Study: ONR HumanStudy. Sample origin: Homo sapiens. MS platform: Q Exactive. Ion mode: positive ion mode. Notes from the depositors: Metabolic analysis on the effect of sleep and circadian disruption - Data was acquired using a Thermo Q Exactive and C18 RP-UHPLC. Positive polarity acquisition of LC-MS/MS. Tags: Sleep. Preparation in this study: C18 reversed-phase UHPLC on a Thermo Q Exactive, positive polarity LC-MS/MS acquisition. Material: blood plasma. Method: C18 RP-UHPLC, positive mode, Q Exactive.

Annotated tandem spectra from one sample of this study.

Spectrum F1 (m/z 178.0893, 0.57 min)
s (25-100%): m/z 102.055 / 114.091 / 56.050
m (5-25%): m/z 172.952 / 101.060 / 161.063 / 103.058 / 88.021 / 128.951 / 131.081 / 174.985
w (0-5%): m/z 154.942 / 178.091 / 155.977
Ion formula probably C7H16NO2S+.
Ranked candidates: Methionine ethyl ester, CCOC(=O)C(N)CCSC as [M+H]+: 0.15 | [(3S)-3-amino-3-carboxypropyl]-ethyl-methylsulfanium, CC[S+](C)CCC(N)C(=O)O as [M+H]+: 0.06 | something else: 0.79
Peaks: 178.091: C7H16NO2S+ (precursor) | 161.063: C7H13O2S+ (NH3 lost) | 114.091: C6H12NO+ (CH4OS lost) | 102.055: C4H8NO2+ (C3H8S lost) | 101.060: C5H9O2+ (C2H7NS lost) | 88.021: C3H6NS+ (C4H10O2 lost) | 56.050: C3H6N+

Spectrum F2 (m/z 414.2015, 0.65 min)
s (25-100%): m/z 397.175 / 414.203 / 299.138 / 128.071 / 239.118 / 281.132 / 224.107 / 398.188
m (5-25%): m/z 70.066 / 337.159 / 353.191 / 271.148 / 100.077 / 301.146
C17H33N3NaO5S+ fits the precursor and fragments; [M+Na]+ of C17H33N3O5S. Structure not assigned.
Peaks: 414.203: C17H33N3NaO5S+ (precursor) | 397.175: C17H30N2NaO5S+ (NH3 lost) | 337.159: C17H25N2O3S+ (H8NNaO2 lost) | 281.132: C14H21N2O2S+ | 239.118: C10H20N2NaOS+ | 128.071: C6H10NO2+ | 100.077: C5H10NO+ | 70.066: C4H8N+

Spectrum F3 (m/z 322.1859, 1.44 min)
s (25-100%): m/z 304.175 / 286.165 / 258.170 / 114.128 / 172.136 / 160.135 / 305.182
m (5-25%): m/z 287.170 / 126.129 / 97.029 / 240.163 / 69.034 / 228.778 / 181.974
Ion C14H28NO7+, likely [M+H]+ of C14H27NO7; structure open.
Ranked candidates for C14H27NO7 [M+H]+: CCCCCCC(NCC1(O)OCC(O)C(O)C1O)C(=O)O (in silico): 0.14 | CCCCCCC(NCC(=O)C(O)C(O)C(O)CO)C(=O)O (in silico): 0.05 | something else: 0.81
Peaks: 304.175: C14H26NO6+ (H2O lost) | 286.165: C14H24NO5+ (2 H2O lost) | 258.170: C13H24NO4+ (CH2O2 + H2O lost) | 126.129: C8H16N+ | 114.128: C7H16N+ | 97.029: C5H5O2+ | 69.034: C4H5O+

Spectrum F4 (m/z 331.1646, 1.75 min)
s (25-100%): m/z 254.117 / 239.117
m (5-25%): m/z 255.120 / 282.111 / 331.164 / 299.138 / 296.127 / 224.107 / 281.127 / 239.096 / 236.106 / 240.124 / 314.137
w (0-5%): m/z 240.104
Ion C18H23N2O4+, likely [M+H]+ of C18H22N2O4; structure open.
Peaks: 331.164: C18H23N2O4+ (precursor) | 314.137: C18H20NO4+ (NH3 lost) | 299.138: C17H19N2O3+ (CH4O lost) | 296.127: C18H18NO3+ (H2O + NH3 lost) | 282.111: C17H16NO3+ (CH7NO lost) | 281.127: C17H17N2O2+ (CH6O2 lost) | 254.117: C16H16NO2+ (C2H7NO2 lost) | 240.124: C12H18NO4+ (C6H5N lost) | 240.104: C15H14NO2+ (C3H9NO2 lost) | 239.117: C15H15N2O+ (C3H8O3 lost) | 236.106: C16H14NO+ (C2H9NO3 lost) | 224.107: C15H14NO+

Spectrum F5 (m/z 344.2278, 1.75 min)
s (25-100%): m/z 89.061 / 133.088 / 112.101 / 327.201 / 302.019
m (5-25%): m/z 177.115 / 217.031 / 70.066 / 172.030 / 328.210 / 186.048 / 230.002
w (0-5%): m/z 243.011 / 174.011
Composition C14H34NO8+; not identified further. Likely class: Organooxygen compounds.
Peaks: 327.201: C14H31O8+ (NH3 lost) | 177.115: C11H15NO+• | 89.061: C4H9O2+

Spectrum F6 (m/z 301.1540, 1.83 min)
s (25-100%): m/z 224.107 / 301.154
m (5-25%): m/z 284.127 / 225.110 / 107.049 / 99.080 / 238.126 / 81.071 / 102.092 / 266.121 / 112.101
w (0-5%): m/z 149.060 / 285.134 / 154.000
Formula C17H20N2O3 ([M+H]+), rings plus double bonds: 9. No structure assigned.
Peaks: 301.154: C17H21N2O3+ (precursor) | 284.127: C17H18NO3+ (NH3 lost) | 224.107: C15H14NO+ (C2H7NO2 lost) | 107.049: C7H7O+ | 102.092: C5H12NO+ | 99.080: C6H11O+ | 81.071: C6H9+

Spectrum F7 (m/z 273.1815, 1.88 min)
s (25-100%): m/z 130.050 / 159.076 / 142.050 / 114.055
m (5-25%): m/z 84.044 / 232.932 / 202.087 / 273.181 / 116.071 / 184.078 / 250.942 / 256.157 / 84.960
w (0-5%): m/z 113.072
Ion C13H25N2O4+, likely [M+H]+ of C13H24N2O4; structure open.
Ranked candidates for C13H24N2O4 [M+H]+: CCCCCC(=O)CCNC(CCC(N)=O)C(=O)O (in silico): 0.21 | something else: 0.79
Peaks: 273.181: C13H25N2O4+ (precursor) | 159.076: C6H11N2O3+ | 142.050: C6H8NO3+ | 130.050: C5H8NO3+ | 116.071: C5H10NO2+ | 114.055: C5H8NO2+ | 113.072: C5H9N2O+ | 84.044: C4H6NO+

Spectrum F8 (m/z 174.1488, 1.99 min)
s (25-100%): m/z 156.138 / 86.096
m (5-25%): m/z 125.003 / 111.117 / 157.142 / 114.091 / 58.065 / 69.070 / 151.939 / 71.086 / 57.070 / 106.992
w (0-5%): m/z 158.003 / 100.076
Ion C9H20NO2+, likely [M+H]+ of C9H19NO2; structure open.
Peaks: 156.138: C9H18NO+ (H2O lost) | 114.091: C6H12NO+ (C3H8O lost) | 111.117: C8H15+ (CH5NO2 lost) | 100.076: C5H10NO+ (C4H10O lost) | 86.096: C5H12N+ (C4H8O2 lost) | 71.086: C5H11+ | 69.070: C5H9+ | 58.065: C3H8N+ | 57.070: C4H9+

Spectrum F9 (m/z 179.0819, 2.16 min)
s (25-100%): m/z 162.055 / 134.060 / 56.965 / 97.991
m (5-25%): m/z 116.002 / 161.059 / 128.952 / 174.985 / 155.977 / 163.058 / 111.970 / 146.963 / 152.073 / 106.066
Composition C9H11N2O2+; not identified further.
Peaks: 162.055: C9H8NO2+ (NH3 lost) | 134.060: C8H8NO+ (CH3NO lost) | 106.066: C7H8N+ (C2H3NO2 lost)

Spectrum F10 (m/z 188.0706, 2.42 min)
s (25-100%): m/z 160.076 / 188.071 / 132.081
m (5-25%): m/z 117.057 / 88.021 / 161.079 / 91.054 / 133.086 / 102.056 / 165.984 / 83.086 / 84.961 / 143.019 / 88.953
Composition C11H10NO2+; not identified further.
Peaks: 188.071: C11H10NO2+ (precursor) | 160.076: C10H10NO+ (CO lost) | 132.081: C9H10N+ (C2O2 lost) | 117.057: C8H7N+• | 91.054: C7H7+ (C4H3NO2 lost)

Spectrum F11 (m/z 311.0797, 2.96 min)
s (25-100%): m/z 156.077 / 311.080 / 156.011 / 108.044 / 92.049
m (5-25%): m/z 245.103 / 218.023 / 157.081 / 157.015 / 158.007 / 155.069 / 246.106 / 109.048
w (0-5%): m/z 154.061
Composition C12H15N4O4S+; not identified further.
Peaks: 311.080: C12H15N4O4S+ (precursor) | 245.103: C12H13N4O2+ (H2O2S lost) | 218.023: C6H8N3O4S+ (C6H7N lost) | 156.077: C6H10N3O2+ | 156.011: C6H6NO2S+ | 154.061: C6H8N3O2+ | 108.044: C6H6NO+ | 92.049: C6H6N+

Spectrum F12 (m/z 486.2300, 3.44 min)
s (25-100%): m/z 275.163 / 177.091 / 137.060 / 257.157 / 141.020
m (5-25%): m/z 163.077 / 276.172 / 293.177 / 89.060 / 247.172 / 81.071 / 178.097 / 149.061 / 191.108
Composition C23H36NO10+; not identified further.
Peaks: 293.177: C17H25O4+ | 276.172: C17H24O3+• | 275.163: C17H23O3+ | 177.091: C11H13O2+ | 137.060: C8H9O2+ | 89.060: C4H9O2+ | 81.071: C6H9+
